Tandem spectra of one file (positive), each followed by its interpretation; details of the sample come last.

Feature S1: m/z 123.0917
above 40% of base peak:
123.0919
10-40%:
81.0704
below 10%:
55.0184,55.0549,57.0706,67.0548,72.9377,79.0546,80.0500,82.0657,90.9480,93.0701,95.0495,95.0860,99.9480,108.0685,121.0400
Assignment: Fragment formulas: 82.0657 C5H8N+, 81.0704 C6H9+, 67.0548 C5H7+. Ion formula C7H11N2+; adduct and structure open. (p = 1.00). It comes off at 307 s.

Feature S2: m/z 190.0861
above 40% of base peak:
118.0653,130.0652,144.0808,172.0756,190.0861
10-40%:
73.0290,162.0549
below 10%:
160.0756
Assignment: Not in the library, but it fragments like Indolelactic acid (O=C(O)C(O)Cc1c[nH]c2ccccc12) offset by -15.9949 = -O. Likely C11H11NO2, observed as [M+H]+. The formula is firmer than the structure. It comes off at 309 s.

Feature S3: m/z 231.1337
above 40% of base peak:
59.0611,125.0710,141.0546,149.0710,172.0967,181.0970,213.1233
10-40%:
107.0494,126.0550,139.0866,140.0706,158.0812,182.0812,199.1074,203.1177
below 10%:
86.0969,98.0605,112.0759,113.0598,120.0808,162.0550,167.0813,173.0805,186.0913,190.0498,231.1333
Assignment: Fragment formulas: 213.1233 C10H17N2O3+, 181.0970 C9H13N2O2+, 172.0967 C8H14NO3+. Ion formula C10H19N2O4+; adduct and structure open. (p = 0.96). It comes off at 310 s.

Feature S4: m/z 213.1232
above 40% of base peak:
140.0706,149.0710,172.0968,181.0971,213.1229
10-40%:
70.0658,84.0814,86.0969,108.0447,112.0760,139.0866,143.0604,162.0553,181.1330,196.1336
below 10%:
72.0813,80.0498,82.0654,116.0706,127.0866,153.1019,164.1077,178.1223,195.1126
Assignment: Ion formula C10H17N2O3+; adduct and structure open. (p = 0.99). It comes off at 311 s.

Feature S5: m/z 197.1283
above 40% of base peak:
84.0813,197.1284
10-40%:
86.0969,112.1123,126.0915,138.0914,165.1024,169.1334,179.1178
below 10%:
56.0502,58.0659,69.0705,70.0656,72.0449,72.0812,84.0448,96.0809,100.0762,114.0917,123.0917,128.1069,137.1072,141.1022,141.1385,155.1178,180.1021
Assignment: Assigned ions: 86.0969 C5H12N+, 84.0813 C5H10N+. Ion formula C10H17N2O2+; adduct and structure open. (p = 0.99). It comes off at 311 s.

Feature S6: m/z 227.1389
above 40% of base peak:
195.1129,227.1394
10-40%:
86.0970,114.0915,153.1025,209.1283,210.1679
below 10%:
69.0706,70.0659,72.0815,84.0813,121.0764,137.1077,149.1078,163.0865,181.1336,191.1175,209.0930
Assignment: Fragment formulas: 209.1283 C11H17N2O2+, 195.1129 C10H15N2O2+, 153.1025 C8H13N2O+, 86.0970 C5H12N+. C11H19N2O3+; most likely C11H18N2O3 as [M+H]+. No structure assigned. (p = 0.84). It comes off at 313 s.

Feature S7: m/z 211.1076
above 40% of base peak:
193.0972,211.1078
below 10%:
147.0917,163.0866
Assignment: Main product ions: 193.0972 C10H13N2O2+, 163.0866 C9H11N2O+, 147.0917 C9H11N2+. C10H15N2O3+; most likely C10H14N2O3 as [M+H]+. No structure assigned. (p = 0.91). It comes off at 314 s.

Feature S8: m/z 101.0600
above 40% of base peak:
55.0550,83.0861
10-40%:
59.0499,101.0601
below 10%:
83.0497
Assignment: C5H9O2+; most likely C5H8O2 as [M+H]+. No structure assigned. Likely class: Lactones. (p = 0.95). It comes off at 315 s.
Structure candidates for C5H8O2 [M+H]+, most likely first: 0.12 5-valerolactone, O=C1CCCCO1; 0.09 pent-2-enoic acid, CCC=CC(=O)O; 0.05 4-ethyloxetan-2-one, CCC1CC(=O)O1; 0.74 something else

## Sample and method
Organism: Caenorhabditis elegans
MS platform: Q Exactive HF
Preparation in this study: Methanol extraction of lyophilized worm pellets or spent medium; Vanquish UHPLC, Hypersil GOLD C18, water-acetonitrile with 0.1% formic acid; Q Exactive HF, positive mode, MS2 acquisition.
Method: MS2 acquisition: top5
Material: spent medium (exo-metabolome)
Genotype: wild type (N2)
Data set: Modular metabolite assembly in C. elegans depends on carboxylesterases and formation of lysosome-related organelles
